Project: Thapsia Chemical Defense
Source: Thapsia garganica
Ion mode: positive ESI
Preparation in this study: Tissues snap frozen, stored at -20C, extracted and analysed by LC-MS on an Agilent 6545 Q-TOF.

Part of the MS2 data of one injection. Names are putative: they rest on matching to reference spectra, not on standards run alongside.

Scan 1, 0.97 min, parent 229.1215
(70.957, 4377) | (84.958, 4587) | (98.976, 1819) | (114.067, 581) | (115.092, 710) | (131.083, 1113) | (141.070, 3352) "C11H9+ loss of C4H8O2" | (144.017, 1732) | (148.905, 1379) | (152.062, 1512) "C12H8+•" | (153.067, 4460) | (155.086, 8139) "C12H11+ loss of C3H6O2" | (155.147, 415) | (156.091, 5898) | (168.094, 5478) "C13H12+•" | (183.115, 3859) "C14H15+ loss of CH2O2" | (196.085, 3950) | (211.110, 9999) "C15H15O+ loss of H2O" | (211.166, 498) | (229.123, 4951) "C15H17O2+ (precursor)"
Composition C15H17O2+; not identified further. Confidence 0.97.
Possible structures (probability): 16% Irofulven, CC1=C(CO)C2=C(C)C3(CC3)C(C)(O)C(=O)C2=C1 as [M+H-H2O]+; 11% C=C1C(=O)OC2Cc3c(C)ccc(C)c3CC12 as [M+H]+; 73% none of these

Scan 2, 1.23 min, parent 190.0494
(63.022, 807) "C5H3+" | (89.038, 9999) "C7H5+" | (89.086, 436) | (101.038, 468) "C8H5+ loss of C2H3NO3" | (116.049, 7114) "C8H6N+ loss of C2H2O3" | (144.043, 1947) "C9H6NO+ loss of CH2O2"
Neutral formula C10H7NO3 ([M+H]+); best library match Kynurenic acid, SMILES O=C(O)c1cc(=O)c2ccccc2[nH]1.

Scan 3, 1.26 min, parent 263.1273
(43.017, 1681) "C2H3O+" | (45.033, 2107) "C2H5O+" | (79.054, 1544) "C6H7+" | (85.028, 9999) "C4H5O2+" | (93.070, 1393) "C7H9+" | (97.030, 1121) | (98.975, 2228) | (100.981, 1099) | (105.070, 2446) "C8H9+" | (107.086, 6855) "C8H11+" | (109.100, 834) "C8H13+" | (131.084, 2431) "C10H11+" | (133.065, 2301) "C9H9O+" | (133.099, 2114) | (134.104, 1306) | (142.078, 4775) "C11H10+•" | (143.019, 2115) | (143.085, 1379) "C11H11+" | (145.101, 4880) "C11H13+" | (146.072, 1151) "C10H10O+•" | (146.110, 1036) "C11H14+•" | (147.116, 2304) "C11H15+" | (151.921, 1442) | (155.086, 1448) | (156.092, 2020) "C12H12+•" | (157.100, 4311) "C12H13+" | (171.116, 5707) "C13H15+ loss of C2H4O4" | (175.075, 1114) "C11H11O2+ loss of C4H8O2" | (183.080, 1125) "C13H11O+ loss of C2H8O3" | (185.097, 1108) | (189.089, 1047) "C12H13O2+ loss of C3H6O2" | (189.127, 2151) "C13H17O+ loss of C2H2O3" | (199.109, 930) | (219.076, 1036) | (229.032, 872) | (231.105, 970)
C15H19O4+; most likely C15H18O4 as [M+H]+. No structure assigned. Confidence 0.92.

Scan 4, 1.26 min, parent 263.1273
(41.039, 1792) "C3H5+" | (43.018, 8842) "C2H3O+" | (45.032, 1127) "C2H5O+" | (55.017, 1199) "C3H3O+" | (56.965, 1258) | (67.054, 2817) "C5H7+" | (69.033, 1516) "C4H5O+" | (70.960, 2090) | (77.037, 1588) "C6H5+" | (79.054, 2353) "C6H7+" | (81.070, 1277) "C6H9+" | (82.997, 6703) | (85.028, 2661) "C4H5O2+" | (91.054, 7406) "C7H7+" | (93.070, 3493) "C7H9+" | (98.974, 2334) | (101.007, 1704) | (105.070, 7123) "C8H9+" | (106.072, 1618) | (115.054, 4199) "C9H7+" | (117.067, 2125) | (119.085, 3379) "C9H11+" | (128.061, 2273) "C10H8+•" | (130.074, 1415) | (131.050, 3230) | (131.085, 7236) "C10H11+" | (141.070, 5161) "C11H9+" | (142.077, 9999) "C11H10+•" | (143.081, 1500) | (146.109, 1776) "C11H14+•" | (152.060, 1526) | (156.095, 2217) | (165.070, 1565) "C13H9+ loss of C2H10O4" | (171.079, 1869) | (215.072, 2068) | (245.308, 1490)
C15H19O4+; most likely C15H18O4 as [M+H]+. No structure assigned. Confidence 0.92.

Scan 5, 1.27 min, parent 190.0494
(89.038, 9999) "C7H5+" | (90.034, 524) "C6H4N+" | (116.049, 6962) "C8H6N+ loss of C2H2O3" | (144.044, 1507) "C9H6NO+ loss of CH2O2"
[M+H]+, C10H7NO3, O=C(O)c1cc(=O)c2ccccc2[nH]1, Kynurenic acid [level 2] A positional isomer or stereoisomer could give the same spectrum.

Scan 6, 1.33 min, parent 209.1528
(41.038, 4809) "C3H5+" | (42.042, 1283) | (43.017, 4025) "C2H3O+" | (43.053, 1521) | (55.018, 1286) "C3H3O+" | (55.054, 9999) "C4H7+" | (57.070, 903) "C4H9+" | (59.048, 1273) "C3H7O+" | (65.038, 1726) "C5H5+" | (67.054, 3972) "C5H7+" | (68.962, 744) | (69.069, 1193) "C5H9+" | (77.038, 2462) "C6H5+" | (79.054, 2428) "C6H7+" | (80.056, 816) | (81.071, 2444) | (83.048, 1280) "C5H7O+" | (84.960, 1200) | (91.053, 4814) "C7H7+" | (93.070, 2290) "C7H9+" | (94.065, 635) | (95.049, 447) "C6H7O+" | (95.086, 2081) "C7H11+" | (103.054, 934) "C8H7+" | (104.050, 1228) | (105.069, 1586) "C8H9+" | (107.060, 1096) | (107.083, 1488) | (109.065, 6620) "C7H9O+" | (115.056, 1173) | (119.083, 890) | (124.051, 1026) "C7H8O2+•" | (128.062, 1537) | (144.092, 1288) "C11H12+•" | (148.064, 849)
Composition C13H21O2+; not identified further. Confidence 1.00.

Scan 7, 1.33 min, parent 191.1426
(41.039, 8285) "C3H5+" | (43.017, 9999) "C2H3O+" | (67.054, 3950) "C5H7+" | (68.965, 4760) | (77.038, 9872) "C6H5+" | (77.082, 419) | (79.054, 2505) "C6H7+" | (81.071, 1249) | (89.037, 2180) | (90.042, 1242) | (91.054, 3845) "C7H7+" | (91.076, 435) | (91.110, 782) | (93.070, 4087) "C7H9+ loss of C6H10O" | (95.047, 1833) | (98.973, 2976) | (115.054, 971) | (116.048, 3369) | (118.076, 1952) "C9H10+•" | (118.921, 1434) | (123.079, 3503) | (123.106, 414) | (128.061, 6088) | (132.051, 762) | (143.084, 2329) "C11H11+ loss of C2H8O" | (157.103, 1329) | (169.117, 469)
Composition C13H19O+; not identified further. Confidence 0.97.
Possible structures for C13H18O [M+H]+ (probability): 16% 4-(6,6-dimethyl-2-bicyclo[3.1.1]hept-2-enyl)but-3-en-2-one, CC(=O)C=CC1=CCC2CC1C2(C)C; 7% 4-(2,6,6-trimethylcyclohex-2-en-1-ylidene)but-3-en-2-one, CC(=O)C=C=C1C(C)=CCCC1(C)C; 3% CC(=O)C1=CC2(C)C(C)=CCCC2C1 (in silico); 74% none of these

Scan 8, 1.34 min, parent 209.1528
(43.017, 1770) "C2H3O+" | (55.018, 1927) "C3H3O+" | (55.054, 6000) "C4H7+" | (56.057, 1930) | (78.020, 1377) | (79.052, 1521) | (81.071, 1904) | (81.948, 1518) | (83.048, 9091) "C5H7O+" | (83.084, 2199) "C6H11+" | (84.959, 1328) | (95.047, 3186) | (95.085, 3703) "C7H11+" | (97.064, 3081) "C6H9O+" | (107.085, 3667) "C8H11+" | (109.065, 5605) "C7H9O+" | (109.101, 4531) "C8H13+" | (111.080, 1848) "C7H11O+ loss of C6H10O" | (123.081, 1771) "C8H11O+ loss of C5H10O" | (123.116, 3193) "C9H15+ loss of C4H6O2" | (125.094, 1147) | (125.983, 1175) | (126.988, 814) | (131.083, 3100) | (133.101, 5410) "C10H13+ loss of C3H8O2" | (135.080, 1878) "C9H11O+ loss of C4H10O" | (145.050, 1267) | (148.088, 1153) "C10H12O+•" | (149.094, 1899) | (149.132, 2634) "C11H17+ loss of C2H4O2" | (151.111, 3217) "C10H15O+ loss of C3H6O" | (163.146, 1175) | (167.143, 2651) "C11H19O+ loss of C2H2O" | (173.133, 8485) "C13H17+ loss of 2 H2O" | (191.142, 7675) "C13H19O+ loss of H2O" | (209.153, 9999) "C13H21O2+ (precursor)"
Composition C13H21O2+; not identified further. Confidence 1.00.
